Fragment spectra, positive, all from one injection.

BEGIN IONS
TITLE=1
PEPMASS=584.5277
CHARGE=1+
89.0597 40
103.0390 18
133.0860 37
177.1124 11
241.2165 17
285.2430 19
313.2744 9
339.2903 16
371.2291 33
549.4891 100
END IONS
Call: Likely formula C35H66O5 ([M+NH4]+, ion C35H70NO5+). (p = 0.99). RT 501 s. Collision energy 35.
Fragment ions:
549.4891 C35H65O4+ (H2O + NH3 lost)
339.2903 C21H39O3+
313.2744 C19H37O3+
285.2430 C17H33O3+
241.2165 C15H29O2+
103.0390 C4H7O3+

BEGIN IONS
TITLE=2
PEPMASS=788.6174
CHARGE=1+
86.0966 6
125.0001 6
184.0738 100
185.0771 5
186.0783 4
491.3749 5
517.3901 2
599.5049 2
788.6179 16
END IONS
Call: Fragments are those of a phosphatidylcholine. Mass fits PC 36:1, C44H86NO8P, as [M+H]+. RT 500 s. Collision energy 35.
Fragment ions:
788.6179 C44H87NO8P+ (precursor)
184.0738 C5H15NO4P+
125.0001 C2H6O4P+
86.0966 C5H12N+

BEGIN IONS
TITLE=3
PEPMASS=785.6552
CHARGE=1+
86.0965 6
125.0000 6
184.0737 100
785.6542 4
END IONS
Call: [M+H]+ of SM 40:2;O2, C45H89N2O6P. (p = 0.97). RT 499 s. Collision energy 35.
Fragment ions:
785.6542 C45H90N2O6P+ (precursor)
184.0737 C5H15NO4P+
125.0000 C2H6O4P+
86.0965 C5H12N+

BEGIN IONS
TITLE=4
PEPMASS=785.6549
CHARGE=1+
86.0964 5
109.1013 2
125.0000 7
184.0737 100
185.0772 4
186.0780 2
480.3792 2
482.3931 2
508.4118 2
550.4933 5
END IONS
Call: Fragments are those of a sphingomyelin. Mass fits SM 40:2;O2, C45H89N2O6P, as [M+H]+. Sum composition; the individual chains are not resolved. RT 510 s. Collision energy 35.
Fragment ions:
184.0737 C5H15NO4P+
125.0000 C2H6O4P+
86.0964 C5H12N+

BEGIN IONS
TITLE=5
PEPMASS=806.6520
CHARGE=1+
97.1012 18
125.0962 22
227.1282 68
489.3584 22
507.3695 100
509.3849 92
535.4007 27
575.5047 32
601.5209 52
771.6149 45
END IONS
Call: Ion formula probably C48H88NO8+. RT 511 s. Collision energy 35.
Fragment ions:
771.6149 C48H83O7+ (H2O + NH3 lost)
601.5209 C39H69O4+
575.5047 C37H67O4+
535.4007 C32H55O6+
509.3849 C30H53O6+
507.3695 C30H51O6+
489.3584 C30H49O5+
227.1282 C12H19O4+
125.0962 C8H13O+
97.1012 C7H13+

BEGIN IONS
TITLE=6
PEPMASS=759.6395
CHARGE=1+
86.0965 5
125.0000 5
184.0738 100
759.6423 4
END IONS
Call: Likely formula C43H87N2O6P ([M+H]+, ion C43H88N2O6P+). (p = 0.97). RT 504 s. Collision energy 35.
Fragment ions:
759.6423 C43H88N2O6P+ (precursor)
184.0738 C5H15NO4P+
125.0000 C2H6O4P+
86.0965 C5H12N+

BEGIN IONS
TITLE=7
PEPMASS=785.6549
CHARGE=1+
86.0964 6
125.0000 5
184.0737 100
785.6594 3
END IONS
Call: [M+H]+ of SM 40:2;O2, C45H89N2O6P. (p = 0.97). RT 507 s. Collision energy 35.
Fragment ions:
785.6594 C45H90N2O6P+ (precursor)
184.0737 C5H15NO4P+
125.0000 C2H6O4P+
86.0964 C5H12N+

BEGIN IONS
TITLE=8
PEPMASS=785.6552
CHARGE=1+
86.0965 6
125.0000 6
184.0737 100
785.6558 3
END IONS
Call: [M+H]+ of SM 40:2;O2, C45H89N2O6P. (p = 0.97). RT 494 s. Collision energy 35.
Fragment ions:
785.6558 C45H90N2O6P+ (precursor)
184.0737 C5H15NO4P+
125.0000 C2H6O4P+
86.0965 C5H12N+

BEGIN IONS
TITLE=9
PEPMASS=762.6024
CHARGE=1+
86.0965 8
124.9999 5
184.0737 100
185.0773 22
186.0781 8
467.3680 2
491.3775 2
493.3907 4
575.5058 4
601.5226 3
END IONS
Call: [M+H]+ of PC 34:0, C42H84NO8P (rule-based lipid annotation). Sum composition; the individual chains are not resolved. RT 493 s. Collision energy 35.
Fragment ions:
184.0737 C5H15NO4P+
124.9999 C2H6O4P+
86.0965 C5H12N+

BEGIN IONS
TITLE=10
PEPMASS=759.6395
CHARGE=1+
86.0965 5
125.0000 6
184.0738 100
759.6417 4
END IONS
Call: Likely formula C43H87N2O6P ([M+H]+, ion C43H88N2O6P+). (p = 0.97). RT 501 s. Collision energy 35.
Fragment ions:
759.6417 C43H88N2O6P+ (precursor)
184.0738 C5H15NO4P+
125.0000 C2H6O4P+
86.0965 C5H12N+

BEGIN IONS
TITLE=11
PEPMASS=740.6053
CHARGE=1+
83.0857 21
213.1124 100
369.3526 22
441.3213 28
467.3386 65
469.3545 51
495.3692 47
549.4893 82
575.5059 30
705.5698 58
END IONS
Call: Ion formula C43H82NO8+; adduct and structure open. (p = 0.92). RT 496 s. Collision energy 35.
Fragment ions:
549.4893 C35H65O4+
495.3692 C29H51O6+
469.3545 C27H49O6+
467.3386 C27H47O6+
441.3213 C25H45O6+
369.3526 C27H45+
213.1124 C11H17O4+
83.0857 C6H11+

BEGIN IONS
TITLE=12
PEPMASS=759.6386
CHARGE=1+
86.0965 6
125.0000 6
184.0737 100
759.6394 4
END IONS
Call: Likely formula C43H87N2O6P ([M+H]+, ion C43H88N2O6P+). Likely class: Sphingolipids. (p = 0.97). RT 494 s. Collision energy 35.
Fragment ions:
759.6394 C43H88N2O6P+ (precursor)
184.0737 C5H15NO4P+
125.0000 C2H6O4P+
86.0965 C5H12N+

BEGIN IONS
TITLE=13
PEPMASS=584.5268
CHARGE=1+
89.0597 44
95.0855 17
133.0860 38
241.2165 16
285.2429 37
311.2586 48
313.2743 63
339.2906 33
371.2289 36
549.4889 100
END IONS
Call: DG 32:1, C35H66O5, [M+NH4]+; diacylglycerol by its class-specific fragments. RT 508 s. Collision energy 35.
Fragment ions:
549.4889 C35H65O4+ (H2O + NH3 lost)
339.2906 C21H39O3+
313.2743 C19H37O3+
311.2586 C19H35O3+
285.2429 C17H33O3+
241.2165 C15H29O2+
95.0855 C7H11+

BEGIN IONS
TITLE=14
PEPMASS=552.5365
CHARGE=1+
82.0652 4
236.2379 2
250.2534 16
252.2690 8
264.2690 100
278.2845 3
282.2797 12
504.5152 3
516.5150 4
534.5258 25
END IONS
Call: Fragments are those of a ceramide. Mass fits Cer 18:1;O2/17:0, C35H69NO3, as [M+H]+. RT 494 s. Collision energy 35.
Fragment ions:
534.5258 C35H68NO2+ (H2O lost)
516.5150 C35H66NO+ (2 H2O lost)
282.2797 C18H36NO+
264.2690 C18H34N+
252.2690 C17H34N+
250.2534 C17H32N+
82.0652 C5H8N+

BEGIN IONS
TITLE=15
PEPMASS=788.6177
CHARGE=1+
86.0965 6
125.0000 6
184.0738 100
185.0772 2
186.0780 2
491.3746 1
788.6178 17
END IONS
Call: Fragments are those of a phosphatidylcholine. Mass fits PC 36:1, C44H86NO8P, as [M+H]+. Only the total of carbons and double bonds is known. RT 493 s. Collision energy 35.
Fragment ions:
788.6178 C44H87NO8P+ (precursor)
184.0738 C5H15NO4P+
125.0000 C2H6O4P+
86.0965 C5H12N+

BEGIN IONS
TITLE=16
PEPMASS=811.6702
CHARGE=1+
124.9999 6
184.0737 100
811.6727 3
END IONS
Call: Likely formula C47H91N2O6P ([M+H]+, ion C47H92N2O6P+). Likely class: Sphingolipids. (p = 0.90). RT 505 s. Collision energy 35.
Fragment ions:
811.6727 C47H92N2O6P+ (precursor)
184.0737 C5H15NO4P+
124.9999 C2H6O4P+

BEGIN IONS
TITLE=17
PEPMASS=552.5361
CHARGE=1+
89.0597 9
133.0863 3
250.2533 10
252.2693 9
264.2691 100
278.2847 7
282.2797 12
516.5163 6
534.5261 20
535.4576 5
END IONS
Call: [M+H]+ of Cer 18:1;O2/17:0, C35H69NO3 (rule-based lipid annotation). Double-bond positions are not determined. RT 488 s. Collision energy 35.
Fragment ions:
534.5261 C35H68NO2+ (H2O lost)
516.5163 C35H66NO+ (2 H2O lost)
282.2797 C18H36NO+
278.2847 C19H36N+
264.2691 C18H34N+
252.2693 C17H34N+
250.2533 C17H32N+

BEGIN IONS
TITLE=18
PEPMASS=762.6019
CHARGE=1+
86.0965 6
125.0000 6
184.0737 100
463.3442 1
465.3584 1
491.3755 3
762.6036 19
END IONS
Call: [M+H]+ of PC 34:0, C42H84NO8P (rule-based lipid annotation). Only the total of carbons and double bonds is known. RT 490 s. Collision energy 35.
Fragment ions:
762.6036 C42H85NO8P+ (precursor)
184.0737 C5H15NO4P+
125.0000 C2H6O4P+
86.0965 C5H12N+

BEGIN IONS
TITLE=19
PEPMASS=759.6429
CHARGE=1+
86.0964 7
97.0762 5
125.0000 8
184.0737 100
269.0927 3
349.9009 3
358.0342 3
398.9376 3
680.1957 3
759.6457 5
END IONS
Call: [M+H]+ of SM 38:1;O2, C43H87N2O6P. (p = 0.91). RT 491 s. Collision energy 35.
Fragment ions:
759.6457 C43H88N2O6P+ (precursor)
184.0737 C5H15NO4P+
125.0000 C2H6O4P+
97.0762 C5H9N2+
86.0964 C5H12N+

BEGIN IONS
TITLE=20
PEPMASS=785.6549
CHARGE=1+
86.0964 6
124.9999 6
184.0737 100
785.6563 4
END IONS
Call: [M+H]+ of SM 40:2;O2, C45H89N2O6P. (p = 0.97). RT 497 s. Collision energy 35.
Fragment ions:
785.6563 C45H90N2O6P+ (precursor)
184.0737 C5H15NO4P+
124.9999 C2H6O4P+
86.0964 C5H12N+

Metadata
Organism or sample type: Homo sapiens
Instrument: Obitrap ID-X Tribrid
Study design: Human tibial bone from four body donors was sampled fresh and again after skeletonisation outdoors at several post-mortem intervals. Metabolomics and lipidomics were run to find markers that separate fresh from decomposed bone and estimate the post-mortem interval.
Decomposition stage: Fresh
Material: tibial bone
Clinical group: deceased body donor
Method: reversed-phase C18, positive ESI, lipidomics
Time: 2-10 days (fresh, pre-placement)
Study: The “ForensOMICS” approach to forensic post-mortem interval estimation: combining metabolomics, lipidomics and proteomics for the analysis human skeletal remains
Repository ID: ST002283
